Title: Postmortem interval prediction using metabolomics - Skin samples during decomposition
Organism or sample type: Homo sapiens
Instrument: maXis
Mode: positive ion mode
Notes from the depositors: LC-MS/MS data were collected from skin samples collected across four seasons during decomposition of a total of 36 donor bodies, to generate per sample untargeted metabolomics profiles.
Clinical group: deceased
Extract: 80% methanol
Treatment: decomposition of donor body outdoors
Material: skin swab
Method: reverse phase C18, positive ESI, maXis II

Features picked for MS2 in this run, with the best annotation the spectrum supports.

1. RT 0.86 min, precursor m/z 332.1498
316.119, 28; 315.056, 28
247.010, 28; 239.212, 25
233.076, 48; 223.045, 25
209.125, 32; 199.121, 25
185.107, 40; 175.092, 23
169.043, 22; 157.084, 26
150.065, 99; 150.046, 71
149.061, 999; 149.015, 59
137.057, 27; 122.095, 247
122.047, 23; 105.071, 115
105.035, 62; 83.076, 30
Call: The ion is C18H22NO5+. Class: Benzene and substituted derivatives.
Annotated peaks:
105.035 C7H5O+
105.071 C8H9+
149.061 C9H9O2+

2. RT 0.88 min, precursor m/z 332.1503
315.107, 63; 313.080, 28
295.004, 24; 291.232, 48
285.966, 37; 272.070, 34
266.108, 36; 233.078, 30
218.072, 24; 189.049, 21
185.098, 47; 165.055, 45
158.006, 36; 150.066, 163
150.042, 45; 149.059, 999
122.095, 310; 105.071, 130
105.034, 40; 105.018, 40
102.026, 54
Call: The ion is C18H22NO5+. Class: Benzene and substituted derivatives.
Annotated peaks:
105.018 C3H5O4+
105.034 C7H5O+
105.071 C8H9+
149.059 C9H9O2+
165.055 C9H9O3+
185.098 C13H13O+

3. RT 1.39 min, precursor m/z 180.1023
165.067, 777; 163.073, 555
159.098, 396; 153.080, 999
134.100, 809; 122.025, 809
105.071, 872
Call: Likely formula C10H13NO2 ([M+H]+, ion C10H14NO2+).
Annotated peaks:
105.071 C8H9+ (C2H5NO2 lost)
122.025 C6H4NO2+ (C4H10 lost)
Candidates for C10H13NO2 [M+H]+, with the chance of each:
CC(N)(Cc1ccccc1)C(=O)O: 0.30
3,4-Methylenedioxyamphetamine (MDA), CC(N)Cc1ccc2c(c1)OCO2: 0.03
none of these: 0.67

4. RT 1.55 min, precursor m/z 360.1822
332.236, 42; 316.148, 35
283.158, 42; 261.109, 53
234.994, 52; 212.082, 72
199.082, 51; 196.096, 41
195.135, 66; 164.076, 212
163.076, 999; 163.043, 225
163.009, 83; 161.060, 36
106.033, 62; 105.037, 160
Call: The ion is C20H26NO5+. Class: Benzene and substituted derivatives.
Annotated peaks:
163.076 C10H11O2+
196.096 C10H14NO3+

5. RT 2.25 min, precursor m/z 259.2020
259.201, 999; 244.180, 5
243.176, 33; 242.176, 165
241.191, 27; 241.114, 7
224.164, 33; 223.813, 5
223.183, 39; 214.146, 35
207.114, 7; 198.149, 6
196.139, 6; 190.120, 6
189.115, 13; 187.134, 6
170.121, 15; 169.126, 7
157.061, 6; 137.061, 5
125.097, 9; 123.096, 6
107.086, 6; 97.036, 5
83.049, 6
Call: Likely formula C13H26N2O3 ([M+H]+, ion C13H27N2O3+). Class: Fatty Acyls.
Annotated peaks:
125.097 C8H13O+
214.146 C11H20NO3+ (C2H7N lost)
224.164 C13H22NO2+ (H2O + NH3 lost)
241.191 C13H25N2O2+ (H2O lost)
242.176 C13H24NO3+ (NH3 lost)
259.201 precursor
Candidates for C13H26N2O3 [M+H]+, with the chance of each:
NCCCCNC(=O)CCCCCCCC(=O)O (in silico): 0.18
none of these: 0.82

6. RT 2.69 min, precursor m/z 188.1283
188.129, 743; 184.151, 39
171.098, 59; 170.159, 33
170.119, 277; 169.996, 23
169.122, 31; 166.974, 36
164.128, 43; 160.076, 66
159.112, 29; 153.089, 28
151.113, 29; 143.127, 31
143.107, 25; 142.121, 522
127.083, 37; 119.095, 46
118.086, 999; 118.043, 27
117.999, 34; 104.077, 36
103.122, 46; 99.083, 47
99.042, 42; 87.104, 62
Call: Likely formula C9H17NO3 ([M+H]+, ion C9H18NO3+). Class: Carboxylic acids and derivatives.
Annotated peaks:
118.086 C5H12NO2+ (C4H6O lost)
142.121 C8H16NO+ (CH2O2 lost)
170.119 C9H16NO2+ (H2O lost)
188.129 precursor

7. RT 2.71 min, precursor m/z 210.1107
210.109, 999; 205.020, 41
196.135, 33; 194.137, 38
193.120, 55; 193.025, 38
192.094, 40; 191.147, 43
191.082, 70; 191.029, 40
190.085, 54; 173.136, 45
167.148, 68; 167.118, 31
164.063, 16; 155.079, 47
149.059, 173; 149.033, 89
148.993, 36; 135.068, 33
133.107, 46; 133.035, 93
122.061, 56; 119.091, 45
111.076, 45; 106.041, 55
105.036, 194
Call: Not annotated.

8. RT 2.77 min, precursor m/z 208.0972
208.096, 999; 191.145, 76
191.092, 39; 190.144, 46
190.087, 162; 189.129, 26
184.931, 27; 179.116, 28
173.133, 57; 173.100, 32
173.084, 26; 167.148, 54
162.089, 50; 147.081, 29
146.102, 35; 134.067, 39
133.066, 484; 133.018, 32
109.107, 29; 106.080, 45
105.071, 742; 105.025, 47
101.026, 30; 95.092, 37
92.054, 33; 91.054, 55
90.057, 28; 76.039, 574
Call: Best structure, with high confidence: Phenylpropionylglycine, O=C(O)CNC(=O)CCc1ccccc1 (C11H13NO3, [M+H]+). Class: Carboxylic acids and derivatives.
Annotated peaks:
76.039 C2H6NO2+
91.054 C7H7+ benzyl/tropylium
105.071 C8H9+ (piece *CCc1ccccc1)
133.066 C9H9O+ (piece *C(=O)CCc1ccccc1)
190.087 C11H12NO2+ (H2O lost)
208.096 precursor
Candidates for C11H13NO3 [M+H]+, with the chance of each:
Phenylpropionylglycine, O=C(O)CNC(=O)CCc1ccccc1: 0.92
none of these: 0.08

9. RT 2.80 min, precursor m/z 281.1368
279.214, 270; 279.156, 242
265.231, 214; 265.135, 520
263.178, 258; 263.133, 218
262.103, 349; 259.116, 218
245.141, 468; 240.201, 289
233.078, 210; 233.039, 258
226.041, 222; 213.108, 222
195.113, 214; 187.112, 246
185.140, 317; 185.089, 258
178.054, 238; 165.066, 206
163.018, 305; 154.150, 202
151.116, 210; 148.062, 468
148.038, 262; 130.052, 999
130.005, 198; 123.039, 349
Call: Unknown.

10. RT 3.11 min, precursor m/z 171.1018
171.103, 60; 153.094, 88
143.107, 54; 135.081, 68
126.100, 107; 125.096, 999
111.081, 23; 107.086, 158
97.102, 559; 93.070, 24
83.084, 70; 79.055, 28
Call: The ion is C9H15O3+.
Annotated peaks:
83.084 C6H11+ (C3H4O3 lost)
97.102 C7H13+ (C2H2O3 lost)
107.086 C8H11+ (CH2O2 + H2O lost)
125.096 C8H13O+ (CH2O2 lost)
135.081 C9H11O+ (2 H2O lost)
143.107 C8H15O2+ (CO lost)
171.103 precursor

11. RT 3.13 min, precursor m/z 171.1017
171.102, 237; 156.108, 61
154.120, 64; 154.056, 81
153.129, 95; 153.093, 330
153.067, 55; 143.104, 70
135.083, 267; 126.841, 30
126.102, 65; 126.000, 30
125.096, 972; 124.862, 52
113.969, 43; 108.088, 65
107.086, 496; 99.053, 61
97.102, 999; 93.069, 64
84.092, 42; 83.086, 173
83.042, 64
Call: The ion is C9H15O3+.
Annotated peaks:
83.086 C6H11+ (C3H4O3 lost)
93.069 C7H9+ (C2H6O3 lost)
97.102 C7H13+ (C2H2O3 lost)
107.086 C8H11+ (CH2O2 + H2O lost)
125.096 C8H13O+ (CH2O2 lost)
153.093 C9H13O2+ (H2O lost)
171.102 precursor
Candidates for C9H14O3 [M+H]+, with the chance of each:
3-butyl-3-methyloxolane-2,5-dione, CCCCC1(C)CC(=O)OC1=O: 0.05
3,3,4,4-tetramethyloxane-2,6-dione, CC1(C)CC(=O)OC(=O)C1(C)C: 0.05
3-methyl-3-propyloxane-2,6-dione, CCCC1(C)CCC(=O)OC1=O: 0.03
none of these: 0.87

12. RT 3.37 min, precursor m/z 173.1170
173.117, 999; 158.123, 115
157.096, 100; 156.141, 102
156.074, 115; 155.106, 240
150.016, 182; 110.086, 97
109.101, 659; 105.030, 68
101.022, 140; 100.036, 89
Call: Likely formula C9H16O3 ([M+H]+, ion C9H17O3+).
Annotated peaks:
101.022 C4H5O3+ (C5H12 lost)
109.101 C8H13+ (CH2O2 + H2O lost)
155.106 C9H15O2+ (H2O lost)
173.117 precursor
Candidates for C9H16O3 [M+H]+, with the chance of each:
Hexacyclonate, O=C(O)CC1(CO)CCCCC1: 0.20
none of these: 0.80

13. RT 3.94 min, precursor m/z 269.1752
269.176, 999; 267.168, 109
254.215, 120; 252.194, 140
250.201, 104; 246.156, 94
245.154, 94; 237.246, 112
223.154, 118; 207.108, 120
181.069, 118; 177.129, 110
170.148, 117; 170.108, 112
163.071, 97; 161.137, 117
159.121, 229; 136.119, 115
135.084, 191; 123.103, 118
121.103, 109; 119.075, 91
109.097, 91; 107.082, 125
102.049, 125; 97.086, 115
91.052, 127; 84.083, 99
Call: Unknown.

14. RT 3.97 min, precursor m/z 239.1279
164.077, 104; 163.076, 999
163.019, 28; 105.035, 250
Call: Likely formula C13H18O4 ([M+H]+, ion C13H19O4+). Class: Benzene and substituted derivatives.
Annotated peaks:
105.035 C7H5O+
163.076 C10H11O2+ (C3H8O2 lost)
Candidates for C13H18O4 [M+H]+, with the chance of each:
1-(2-hydroxypropoxy)propan-2-yl benzoate, CC(O)COCC(C)OC(=O)c1ccccc1: 0.30
3-(3-hydroxypropoxy)propyl benzoate, O=C(OCCCOCCCO)c1ccccc1: 0.12
2-(2-hydroxypropoxy)propyl benzoate, CC(O)COC(C)COC(=O)c1ccccc1: 0.06
1-(1-hydroxypropan-2-yloxy)propan-2-yl benzoate, CC(CO)OCC(C)OC(=O)c1ccccc1: 0.06
2-(1-hydroxypropan-2-yloxy)propyl benzoate, CC(CO)OC(C)COC(=O)c1ccccc1: 0.03
none of these: 0.43

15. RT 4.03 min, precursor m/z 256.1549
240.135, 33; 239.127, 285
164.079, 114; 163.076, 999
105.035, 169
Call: Likely formula C13H18O4 ([M+NH4]+, ion C13H22NO4+). Class: Benzene and substituted derivatives.
Annotated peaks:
105.035 C7H5O+
163.076 C10H11O2+ (C3H11NO2 lost)
239.127 C13H19O4+ (NH3 lost)

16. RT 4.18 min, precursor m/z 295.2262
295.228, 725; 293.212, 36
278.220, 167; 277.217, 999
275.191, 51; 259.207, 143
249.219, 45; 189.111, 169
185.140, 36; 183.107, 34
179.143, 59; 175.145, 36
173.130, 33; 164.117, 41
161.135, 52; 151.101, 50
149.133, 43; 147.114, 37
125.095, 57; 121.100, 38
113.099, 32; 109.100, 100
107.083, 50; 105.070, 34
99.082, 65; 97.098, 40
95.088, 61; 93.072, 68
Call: Likely formula C18H30O3 ([M+H]+, ion C18H31O3+). Class: Fatty Acyls.
Annotated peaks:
99.082 C6H11O+
109.100 C8H13+
125.095 C8H13O+
149.133 C11H17+
179.143 C12H19O+
249.219 C17H29O+ (CH2O2 lost)
259.207 C18H27O+ (2 H2O lost)
277.217 C18H29O2+ (H2O lost)
295.228 precursor

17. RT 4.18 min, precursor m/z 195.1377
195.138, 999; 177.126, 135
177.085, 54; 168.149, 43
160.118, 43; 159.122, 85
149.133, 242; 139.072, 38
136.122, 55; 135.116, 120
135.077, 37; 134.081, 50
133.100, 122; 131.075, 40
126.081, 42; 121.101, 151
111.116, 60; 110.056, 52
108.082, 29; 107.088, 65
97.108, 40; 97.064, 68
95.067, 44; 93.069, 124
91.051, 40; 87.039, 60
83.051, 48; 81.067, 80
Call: The ion is C12H19O2+.
Annotated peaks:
93.069 C7H9+
97.064 C6H9O+ (C6H10O lost)
111.116 C8H15+ (C4H4O2 lost)
121.101 C9H13+ (C3H6O2 lost)
133.100 C10H13+ (C2H6O2 lost)
135.116 C10H15+ (C2H4O2 lost)
149.133 C11H17+ (CH2O2 lost)
177.126 C12H17O+ (H2O lost)
195.138 precursor
Candidates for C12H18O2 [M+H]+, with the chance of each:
Cnidilide, CCCCC1OC(=O)C2C=CCCC12: 0.06
6-(1-bicyclo[2.2.1]heptanyl)oxan-2-one, O=C1CCCC(C23CCC(CC2)C3)O1: 0.04
none of these: 0.90

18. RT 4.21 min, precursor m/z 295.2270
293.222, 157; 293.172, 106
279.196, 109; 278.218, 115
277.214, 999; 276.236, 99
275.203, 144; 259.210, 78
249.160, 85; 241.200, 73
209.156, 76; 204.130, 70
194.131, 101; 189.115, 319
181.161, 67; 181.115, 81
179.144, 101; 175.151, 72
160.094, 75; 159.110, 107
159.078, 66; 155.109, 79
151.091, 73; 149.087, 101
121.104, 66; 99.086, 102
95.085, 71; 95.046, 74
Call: The ion is C18H31O3+.
Annotated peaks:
95.085 C7H11+
179.144 C12H19O+
181.161 C12H21O+
277.214 C18H29O2+ (H2O lost)
279.196 C17H27O3+ (CH4 lost)

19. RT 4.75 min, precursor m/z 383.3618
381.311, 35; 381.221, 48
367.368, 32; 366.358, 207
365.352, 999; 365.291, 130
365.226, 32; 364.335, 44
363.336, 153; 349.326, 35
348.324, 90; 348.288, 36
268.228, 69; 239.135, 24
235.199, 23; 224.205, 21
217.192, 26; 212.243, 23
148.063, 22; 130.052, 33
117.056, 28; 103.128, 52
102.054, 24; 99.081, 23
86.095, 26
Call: Ion formula probably C23H47N2O2+.
Annotated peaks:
268.228 C16H30NO2+
348.324 C23H42NO+ (H2O + NH3 lost)
365.352 C23H45N2O+ (H2O lost)

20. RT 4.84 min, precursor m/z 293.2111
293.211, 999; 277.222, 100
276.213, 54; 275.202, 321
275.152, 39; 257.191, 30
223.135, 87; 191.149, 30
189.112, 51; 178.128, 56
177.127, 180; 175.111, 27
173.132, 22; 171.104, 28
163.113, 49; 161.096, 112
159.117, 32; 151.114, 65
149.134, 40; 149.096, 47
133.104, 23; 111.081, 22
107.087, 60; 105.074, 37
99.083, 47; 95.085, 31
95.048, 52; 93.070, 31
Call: The ion is C18H29O3+.
Annotated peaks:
93.070 C7H9+
95.048 C6H7O+
95.085 C7H11+
107.087 C8H11+
111.081 C7H11O+
149.096 C10H13O+
159.117 C12H15+
161.096 C11H13O+
163.113 C11H15O+
173.132 C13H17+
175.111 C12H15O+
177.127 C12H17O+
223.135 C13H19O3+ (C5H10 lost)
257.191 C18H25O+ (2 H2O lost)
275.202 C18H27O2+ (H2O lost)
293.211 precursor
